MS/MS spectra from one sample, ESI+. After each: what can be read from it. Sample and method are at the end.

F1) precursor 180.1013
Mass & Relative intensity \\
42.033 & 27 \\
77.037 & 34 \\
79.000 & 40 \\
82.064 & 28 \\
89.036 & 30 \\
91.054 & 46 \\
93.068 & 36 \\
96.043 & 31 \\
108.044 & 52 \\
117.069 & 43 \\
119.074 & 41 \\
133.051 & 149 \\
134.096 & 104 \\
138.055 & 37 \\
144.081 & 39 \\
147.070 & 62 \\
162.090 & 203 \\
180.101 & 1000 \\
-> Likely formula C10H13NO2 ([M+H]+, ion C10H14NO2+). Estimated probability 0.92. It comes off at 38 s.
Peak assignments: 180.101 precursor; 162.090 C10H12NO+ loss of H2O; 144.081 C10H10N+ loss of 2 H2O; 138.055 C7H8NO2+ loss of C3H6; 134.096 C9H12N+ loss of CH2O2; 117.069 C9H9+ loss of CH5NO2; 108.044 C6H6NO+ loss of C4H8O; 96.043 C5H6NO+ loss of C5H8O; 93.068 C7H9+ loss of C3H5NO2; 91.054 C7H7+ loss of C3H7NO2; 82.064 C5H8N+ loss of C5H6O2; 77.037 C6H5+; 42.033 C2H4N+

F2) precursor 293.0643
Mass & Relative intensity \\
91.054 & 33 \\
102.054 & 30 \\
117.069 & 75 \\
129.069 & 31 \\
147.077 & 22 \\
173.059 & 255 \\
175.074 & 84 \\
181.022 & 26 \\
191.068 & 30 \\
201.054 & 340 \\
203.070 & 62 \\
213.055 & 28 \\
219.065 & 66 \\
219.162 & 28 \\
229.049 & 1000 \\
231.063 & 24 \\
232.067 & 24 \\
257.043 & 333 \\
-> Likely formula C14H12O7 ([M+H]+, ion C14H13O7+). Estimated probability 0.96. It comes off at 36 s.
Peak assignments: 257.043 C14H9O5+ loss of 2 H2O; 229.049 C13H9O4+ loss of CH2O2 + H2O; 219.065 C12H11O4+ loss of C2H2O3; 203.070 C12H11O3+ loss of C2H2O4; 201.054 C12H9O3+ loss of C2H4O4; 175.074 C11H11O2+; 173.059 C11H9O2+; 117.069 C9H9+

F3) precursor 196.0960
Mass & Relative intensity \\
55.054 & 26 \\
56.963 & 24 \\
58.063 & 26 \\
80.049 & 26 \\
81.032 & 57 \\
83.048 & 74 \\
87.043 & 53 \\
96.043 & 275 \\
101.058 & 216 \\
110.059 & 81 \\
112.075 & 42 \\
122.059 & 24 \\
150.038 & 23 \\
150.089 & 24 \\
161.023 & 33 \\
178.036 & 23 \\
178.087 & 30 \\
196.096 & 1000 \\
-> The ion is C10H14NO3+. Estimated probability 0.99. It comes off at 32 s.
Peak assignments: 196.096 precursor; 178.087 C10H12NO2+ loss of H2O; 150.089 C9H12NO+ loss of CH2O2; 122.059 C7H8NO+ loss of C3H6O2; 112.075 C6H10NO+ loss of C4H4O2; 110.059 C6H8NO+ loss of C4H6O2; 101.058 C5H9O2+ loss of C5H5NO; 96.043 C5H6NO+; 87.043 C4H7O2+; 83.048 C5H7O+; 81.032 C5H5O+; 80.049 C5H6N+; 55.054 C4H7+
Structure candidates for C10H13NO3 [M+H]+, most likely first: 5-(4-oxo-1-pyridinyl)pentanoic acid, O=C(O)CCCCn1ccc(=O)cc1 (0.13); O=C([O-])CCCC[n+]1cccc(O)c1 (in silico) (0.03); not listed (0.84)

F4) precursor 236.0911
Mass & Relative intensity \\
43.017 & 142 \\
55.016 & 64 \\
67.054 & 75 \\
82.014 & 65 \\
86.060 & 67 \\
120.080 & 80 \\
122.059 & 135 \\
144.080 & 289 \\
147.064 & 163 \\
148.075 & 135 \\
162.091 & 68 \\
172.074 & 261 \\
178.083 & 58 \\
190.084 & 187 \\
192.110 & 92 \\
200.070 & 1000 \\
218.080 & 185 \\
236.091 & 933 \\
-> Likely formula C12H13NO4 ([M+H]+, ion C12H14NO4+). Estimated probability 0.92. It comes off at 31 s.
Peak assignments: 236.091 precursor; 218.080 C12H12NO3+ loss of H2O; 200.070 C12H10NO2+ loss of 2 H2O; 190.084 C11H12NO2+ loss of CH2O2; 172.074 C11H10NO+ loss of CH2O2 + H2O; 162.091 C10H12NO+ loss of C2H2O3; 148.075 C9H10NO+ loss of C3H4O3; 147.064 C6H11O4+ loss of C6H3N; 144.080 C10H10N+ loss of C2H4O4; 122.059 C7H8NO+; 120.080 C8H10N+; 86.060 C4H8NO+; 67.054 C5H7+; 55.016 C3H3O+; 43.017 C2H3O+
Structure candidates for C12H13NO4 [M+H]+, most likely first: O=C1C=C2C3C4ON5C3CCC5C2(CC4O)O1 (0.44); 2,3-bis(hydroxymethyl)-1,5-dimethylindole-4,7-dione, CC1=CC(=O)c2c(c(CO)c(CO)n2C)C1=O (0.04); 8-hydroxy-4-(1-hydroxyethyl)quinoline-2-carboxylic acid, CC(O)c1cc(C(=O)O)nc2c1C=CCC2O (0.04); not listed (0.48)

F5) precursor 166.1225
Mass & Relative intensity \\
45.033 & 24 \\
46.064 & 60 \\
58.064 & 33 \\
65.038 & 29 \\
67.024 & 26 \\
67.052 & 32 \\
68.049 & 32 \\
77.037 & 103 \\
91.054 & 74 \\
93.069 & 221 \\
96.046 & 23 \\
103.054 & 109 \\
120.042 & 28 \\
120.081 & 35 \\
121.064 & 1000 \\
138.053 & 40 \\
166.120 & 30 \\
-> The ion is C10H16NO+. Estimated probability 1.00. It comes off at 33 s.
Peak assignments: 166.120 precursor; 121.064 C8H9O+ loss of C2H7N; 103.054 C8H7+ loss of C2H9NO; 93.069 C7H9+ loss of C3H7NO; 91.054 C7H7+ loss of C3H9NO; 77.037 C6H5+ loss of C4H11NO; 46.064 C2H8N+

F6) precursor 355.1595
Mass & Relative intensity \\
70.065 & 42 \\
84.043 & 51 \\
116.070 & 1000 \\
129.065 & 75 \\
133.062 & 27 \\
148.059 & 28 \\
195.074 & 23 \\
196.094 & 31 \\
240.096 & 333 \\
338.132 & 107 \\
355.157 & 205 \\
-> Likely formula C15H22N4O6 ([M+H]+, ion C15H23N4O6+). Likely class: Polypeptides. Estimated probability 0.94. It comes off at 32 s.
Peak assignments: 355.157 precursor; 338.132 C15H20N3O6+ loss of NH3; 240.096 C10H14N3O4+; 129.065 C5H9N2O2+; 116.070 C5H10NO2+; 70.065 C4H8N+
Structure candidates for C15H22N4O6 [M+H]+, most likely first: NC(=O)CCC(NC(=O)C1CCC(=O)N1)C(=O)N1CCCC1C(=O)O (in silico) (0.22); not listed (0.78)

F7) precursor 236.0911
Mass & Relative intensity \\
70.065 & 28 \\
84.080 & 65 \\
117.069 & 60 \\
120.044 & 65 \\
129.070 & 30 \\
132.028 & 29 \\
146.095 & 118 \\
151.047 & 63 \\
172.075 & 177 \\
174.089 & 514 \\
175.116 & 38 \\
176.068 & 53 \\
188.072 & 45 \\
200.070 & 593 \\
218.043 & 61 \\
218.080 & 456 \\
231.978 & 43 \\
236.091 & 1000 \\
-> Likely formula C12H13NO4 ([M+H]+, ion C12H14NO4+). Estimated probability 0.83. It comes off at 36 s.
Peak assignments: 236.091 precursor; 218.080 C12H12NO3+ loss of H2O; 200.070 C12H10NO2+ loss of 2 H2O; 174.089 C11H12NO+ loss of CH2O3; 172.075 C11H10NO+ loss of CH2O2 + H2O; 146.095 C10H12N+ loss of C2H2O4; 132.028 C4H6NO4+; 129.070 C10H9+; 120.044 C7H6NO+; 117.069 C9H9+; 84.080 C5H10N+; 70.065 C4H8N+
Structure candidates for C12H13NO4 [M+H]+, most likely first: O=C1C=C2C3C4ON5C3CCC5C2(CC4O)O1 (0.19); not listed (0.81)

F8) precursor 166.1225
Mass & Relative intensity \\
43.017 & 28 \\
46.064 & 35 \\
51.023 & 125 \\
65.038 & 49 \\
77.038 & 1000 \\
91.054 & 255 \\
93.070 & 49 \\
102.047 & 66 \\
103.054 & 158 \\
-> The ion is C10H16NO+. Likely class: Benzene and substituted derivatives. Estimated probability 1.00. It comes off at 31 s.
Peak assignments: 103.054 C8H7+ loss of C2H9NO; 93.070 C7H9+ loss of C3H7NO; 91.054 C7H7+ loss of C3H9NO; 77.038 C6H5+ loss of C4H11NO; 65.038 C5H5+; 51.023 C4H3+

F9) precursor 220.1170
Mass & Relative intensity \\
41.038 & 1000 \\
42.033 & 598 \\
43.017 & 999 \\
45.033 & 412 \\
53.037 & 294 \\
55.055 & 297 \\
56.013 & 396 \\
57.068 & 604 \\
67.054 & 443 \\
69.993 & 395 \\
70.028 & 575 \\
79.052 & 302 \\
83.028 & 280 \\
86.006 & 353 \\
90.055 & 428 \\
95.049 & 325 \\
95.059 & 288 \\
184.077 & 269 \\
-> C9H17NO5, [M+H]+: pantothenic acid or an isomer (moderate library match). CC(C)(CO)C(O)C(=O)NCCC(=O)O. Compound class: Organic oxygen compounds > Organooxygen compounds. It comes off at 29 s.
Peak assignments: 95.049 C6H7O+; 79.052 C6H7+; 70.028 C3H4NO+; 67.054 C5H7+; 57.068 C4H9+; 56.013 C2H2NO+; 55.055 C4H7+; 45.033 C2H5O+; 43.017 C2H3O+; 42.033 C2H4N+; 41.038 C3H5+

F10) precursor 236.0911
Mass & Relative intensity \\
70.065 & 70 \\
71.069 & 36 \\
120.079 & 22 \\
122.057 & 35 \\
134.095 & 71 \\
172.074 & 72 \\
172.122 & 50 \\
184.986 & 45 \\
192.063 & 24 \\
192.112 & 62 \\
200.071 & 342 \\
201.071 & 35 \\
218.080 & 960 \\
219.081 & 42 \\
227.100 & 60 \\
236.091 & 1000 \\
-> Likely formula C12H13NO4 ([M+H]+, ion C12H14NO4+). Estimated probability 0.72. It comes off at 31 s.
Peak assignments: 236.091 precursor; 218.080 C12H12NO3+ loss of H2O; 200.071 C12H10NO2+ loss of 2 H2O; 172.074 C11H10NO+ loss of CH2O2 + H2O; 134.095 C9H12N+; 70.065 C4H8N+
Structure candidates for C12H13NO4 [M+H]+, most likely first: CC1(C)CC(=O)c2cc(C(=O)O)c(=O)[nH]c2C1 (0.24); 8-hydroxy-4-(1-hydroxyethyl)quinoline-2-carboxylic acid, CC(O)c1cc(C(=O)O)nc2c1C=CCC2O (0.15); 11-Hydroxyvermelhotin, CC(O)CC1=CC=CC(=C2C(=O)CNC2=O)O1 (0.05); not listed (0.56)

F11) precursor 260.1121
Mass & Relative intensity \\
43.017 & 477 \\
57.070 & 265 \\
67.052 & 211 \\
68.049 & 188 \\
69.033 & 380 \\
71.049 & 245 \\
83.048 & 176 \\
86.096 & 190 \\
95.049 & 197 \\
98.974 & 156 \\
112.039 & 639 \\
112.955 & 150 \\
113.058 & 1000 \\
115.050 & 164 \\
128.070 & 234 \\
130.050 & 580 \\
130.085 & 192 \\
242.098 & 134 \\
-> Ion formula probably C11H18NO6+. Estimated probability 0.73. It comes off at 37 s.
Peak assignments: 130.085 C6H12NO2+; 130.050 C5H8NO3+; 128.070 C6H10NO2+; 113.058 C6H9O2+; 112.039 C5H6NO2+; 95.049 C6H7O+; 86.096 C5H12N+; 83.048 C5H7O+; 71.049 C4H7O+; 69.033 C4H5O+; 68.049 C4H6N+; 67.052 C5H7+; 57.070 C4H9+; 43.017 C2H3O+

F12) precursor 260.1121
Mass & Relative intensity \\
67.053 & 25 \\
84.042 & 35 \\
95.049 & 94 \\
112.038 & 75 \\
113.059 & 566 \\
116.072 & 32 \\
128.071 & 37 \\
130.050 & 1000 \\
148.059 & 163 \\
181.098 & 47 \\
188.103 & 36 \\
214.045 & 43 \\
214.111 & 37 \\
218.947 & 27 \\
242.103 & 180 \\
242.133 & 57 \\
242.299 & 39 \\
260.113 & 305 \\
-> Likely formula C11H17NO6 ([M+H]+, ion C11H18NO6+). Estimated probability 0.80. It comes off at 37 s.
Peak assignments: 260.113 precursor; 242.103 C11H16NO5+ loss of H2O; 148.059 C5H10NO4+; 130.050 C5H8NO3+; 113.059 C6H9O2+; 112.038 C5H6NO2+; 95.049 C6H7O+

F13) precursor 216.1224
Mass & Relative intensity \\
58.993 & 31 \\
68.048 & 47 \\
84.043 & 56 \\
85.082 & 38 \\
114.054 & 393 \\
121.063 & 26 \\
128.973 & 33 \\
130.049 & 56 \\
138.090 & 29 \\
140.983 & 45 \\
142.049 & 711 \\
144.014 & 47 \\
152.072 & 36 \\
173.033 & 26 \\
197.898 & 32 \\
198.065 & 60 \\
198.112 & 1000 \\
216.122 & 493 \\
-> Likely formula C10H17NO4 ([M+H]+, ion C10H18NO4+). Estimated probability 0.97. It comes off at 36 s.
Peak assignments: 216.122 precursor; 198.112 C10H16NO3+ loss of H2O; 142.049 C6H8NO3+ loss of C4H10O; 130.049 C5H8NO3+ loss of C5H10O; 114.054 C5H8NO2+; 84.043 C4H6NO+; 68.048 C4H6N+
Structure candidates for C10H17NO4 [M+H]+, most likely first: CC(C)(O)CCN1C(=O)CCC1C(=O)O (0.24); 1-(5-hydroxypentyl)-5-oxopyrrolidine-2-carboxylic acid, O=C(O)C1CCC(=O)N1CCCCCO (0.06); not listed (0.70)

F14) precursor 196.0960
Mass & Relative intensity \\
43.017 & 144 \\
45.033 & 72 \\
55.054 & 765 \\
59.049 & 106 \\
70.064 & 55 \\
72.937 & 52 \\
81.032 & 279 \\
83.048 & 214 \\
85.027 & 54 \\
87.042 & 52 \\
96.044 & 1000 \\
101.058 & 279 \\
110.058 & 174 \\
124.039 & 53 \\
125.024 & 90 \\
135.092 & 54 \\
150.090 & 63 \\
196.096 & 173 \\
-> The ion is C10H14NO3+. Estimated probability 0.99. It comes off at 30 s.
Peak assignments: 196.096 precursor; 150.090 C9H12NO+ loss of CH2O2; 125.024 C6H5O3+ loss of C4H9N; 124.039 C6H6NO2+ loss of C4H8O; 110.058 C6H8NO+ loss of C4H6O2; 101.058 C5H9O2+ loss of C5H5NO; 96.044 C5H6NO+; 87.042 C4H7O2+; 85.027 C4H5O2+; 83.048 C5H7O+; 81.032 C5H5O+; 70.064 C4H8N+; 59.049 C3H7O+; 55.054 C4H7+; 45.033 C2H5O+; 43.017 C2H3O+
Structure candidates for C10H13NO3 [M+H]+, most likely first: 5-(4-oxo-1-pyridinyl)pentanoic acid, O=C(O)CCCCn1ccc(=O)cc1 (0.13); O=C([O-])CCCC[n+]1cccc(O)c1 (in silico) (0.03); not listed (0.84)

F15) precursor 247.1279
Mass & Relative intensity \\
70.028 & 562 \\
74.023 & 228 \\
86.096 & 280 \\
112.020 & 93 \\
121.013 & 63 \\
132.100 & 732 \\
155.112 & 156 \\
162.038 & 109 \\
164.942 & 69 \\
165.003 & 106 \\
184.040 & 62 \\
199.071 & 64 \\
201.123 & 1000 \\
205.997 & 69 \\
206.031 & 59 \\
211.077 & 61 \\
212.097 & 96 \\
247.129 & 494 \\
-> Likely formula C10H18N2O5 ([M+H]+, ion C10H19N2O5+). Estimated probability 0.94. It comes off at 34 s.
Peak assignments: 247.129 precursor; 201.123 C9H17N2O3+ loss of CH2O2; 199.071 C8H11N2O4+ loss of C2H8O; 162.038 C5H8NO5+ loss of C5H11N; 132.100 C6H14NO2+; 121.013 C3H5O5+; 86.096 C5H12N+; 74.023 C2H4NO2+; 70.028 C3H4NO+
Structure candidates for C10H18N2O5 [M+H]+, most likely first: beta-Aspartylleucine, CC(C)CC(NC(=O)CC(N)C(=O)O)C(=O)O (0.43); Asp-Ile, CCC(C)C(NC(=O)C(N)CC(=O)O)C(=O)O (0.03); not listed (0.54)

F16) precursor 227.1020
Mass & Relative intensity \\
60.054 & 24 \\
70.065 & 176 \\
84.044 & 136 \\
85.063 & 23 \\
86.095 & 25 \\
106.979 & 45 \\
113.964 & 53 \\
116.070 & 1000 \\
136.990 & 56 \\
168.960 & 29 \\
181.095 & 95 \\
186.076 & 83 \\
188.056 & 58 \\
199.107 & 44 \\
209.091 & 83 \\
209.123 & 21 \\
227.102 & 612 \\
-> [M+H]+ of C10H14N2O4. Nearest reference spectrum PyroGlu-Pro, O=C1CCC(C(=O)N2CCCC2C(=O)O)N1; the fit is partial, so an isomer is as likely. Class: Organic acids and derivatives / Carboxylic acids and derivatives. It comes off at 37 s.
Peak assignments: 227.102 precursor; 209.091 C10H13N2O3+ loss of H2O; 181.095 C9H13N2O2+ loss of CH2O2; 116.070 C5H10NO2+; 86.095 C5H12N+; 84.044 C4H6NO+; 70.065 C4H8N+

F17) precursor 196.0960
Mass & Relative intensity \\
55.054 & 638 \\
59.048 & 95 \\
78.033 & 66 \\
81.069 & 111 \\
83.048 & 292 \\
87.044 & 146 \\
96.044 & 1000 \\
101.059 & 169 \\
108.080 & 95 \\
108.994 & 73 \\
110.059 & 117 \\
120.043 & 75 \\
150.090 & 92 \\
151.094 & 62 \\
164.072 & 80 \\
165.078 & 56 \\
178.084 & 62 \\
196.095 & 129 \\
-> The ion is C10H14NO3+. Estimated probability 0.99. It comes off at 32 s.
Peak assignments: 196.095 precursor; 178.084 C10H12NO2+ loss of H2O; 164.072 C9H10NO2+ loss of CH4O; 150.090 C9H12NO+ loss of CH2O2; 120.043 C7H6NO+ loss of C3H8O2; 110.059 C6H8NO+ loss of C4H6O2; 108.080 C7H10N+ loss of C3H4O3; 101.059 C5H9O2+ loss of C5H5NO; 96.044 C5H6NO+; 87.044 C4H7O2+; 83.048 C5H7O+; 81.069 C6H9+; 78.033 C5H4N+; 59.048 C3H7O+; 55.054 C4H7+
Structure candidates for C10H13NO3 [M+H]+, most likely first: 5-(4-oxo-1-pyridinyl)pentanoic acid, O=C(O)CCCCn1ccc(=O)cc1 (0.13); O=C([O-])CCCC[n+]1cccc(O)c1 (in silico) (0.03); not listed (0.84)

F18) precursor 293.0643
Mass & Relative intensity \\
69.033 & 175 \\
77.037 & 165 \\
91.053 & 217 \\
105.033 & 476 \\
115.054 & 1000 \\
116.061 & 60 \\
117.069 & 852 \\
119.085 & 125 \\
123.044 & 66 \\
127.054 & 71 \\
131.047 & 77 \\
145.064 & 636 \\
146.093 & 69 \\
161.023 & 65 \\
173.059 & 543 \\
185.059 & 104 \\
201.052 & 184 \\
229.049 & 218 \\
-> Likely formula C14H12O7 ([M+H]+, ion C14H13O7+). Estimated probability 0.95. It comes off at 36 s.
Peak assignments: 229.049 C13H9O4+ loss of CH2O2 + H2O; 201.052 C12H9O3+ loss of C2H4O4; 185.059 C12H9O2+; 173.059 C11H9O2+; 161.023 C9H5O3+; 145.064 C10H9O+; 127.054 C10H7+; 123.044 C7H7O2+; 117.069 C9H9+; 115.054 C9H7+; 105.033 C7H5O+; 91.053 C7H7+; 77.037 C6H5+; 69.033 C4H5O+

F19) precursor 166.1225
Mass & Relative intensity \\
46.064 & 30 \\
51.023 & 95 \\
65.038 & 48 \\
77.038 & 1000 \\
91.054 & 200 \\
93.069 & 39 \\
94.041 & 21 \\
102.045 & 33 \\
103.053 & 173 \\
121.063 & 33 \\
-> The ion is C10H16NO+. Likely class: Benzene and substituted derivatives. Estimated probability 1.00. It comes off at 29 s.
Peak assignments: 103.053 C8H7+ loss of C2H9NO; 91.054 C7H7+ loss of C3H9NO; 77.038 C6H5+ loss of C4H11NO; 65.038 C5H5+; 51.023 C4H3+

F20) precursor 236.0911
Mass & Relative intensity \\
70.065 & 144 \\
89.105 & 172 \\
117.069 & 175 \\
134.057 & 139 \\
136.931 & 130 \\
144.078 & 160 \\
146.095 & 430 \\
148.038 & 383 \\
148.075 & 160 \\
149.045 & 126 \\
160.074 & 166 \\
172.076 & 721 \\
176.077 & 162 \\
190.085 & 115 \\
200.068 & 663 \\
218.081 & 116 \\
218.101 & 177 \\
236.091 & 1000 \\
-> Ion formula probably C12H14NO4+. Estimated probability 0.88. It comes off at 36 s.
Peak assignments: 236.091 precursor; 218.081 C12H12NO3+ loss of H2O; 200.068 C12H10NO2+ loss of 2 H2O; 190.085 C11H12NO2+ loss of CH2O2; 172.076 C11H10NO+ loss of CH2O2 + H2O; 160.074 C10H10NO+ loss of C2H4O3; 148.075 C9H10NO+ loss of C3H4O3; 148.038 C8H6NO2+ loss of C4H8O2; 146.095 C10H12N+ loss of C2H2O4; 117.069 C9H9+; 70.065 C4H8N+

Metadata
Organism: Penicillium atrosanguineum
MS platform: 6545 Q-TOF LC/MS
Preparation in this study: Cultures grown 11 days at 25 C, extracted with methanol or diluted in acetonitrile, analysed by LC-MS on an Agilent 6545 Q-TOF.
Study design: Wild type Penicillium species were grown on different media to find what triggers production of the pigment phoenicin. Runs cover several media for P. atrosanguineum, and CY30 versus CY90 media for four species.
Genotype: wild type
Medium: MEA-OX
Extract: methanol 1:1
Time: 11 days
Strain: 34669
Data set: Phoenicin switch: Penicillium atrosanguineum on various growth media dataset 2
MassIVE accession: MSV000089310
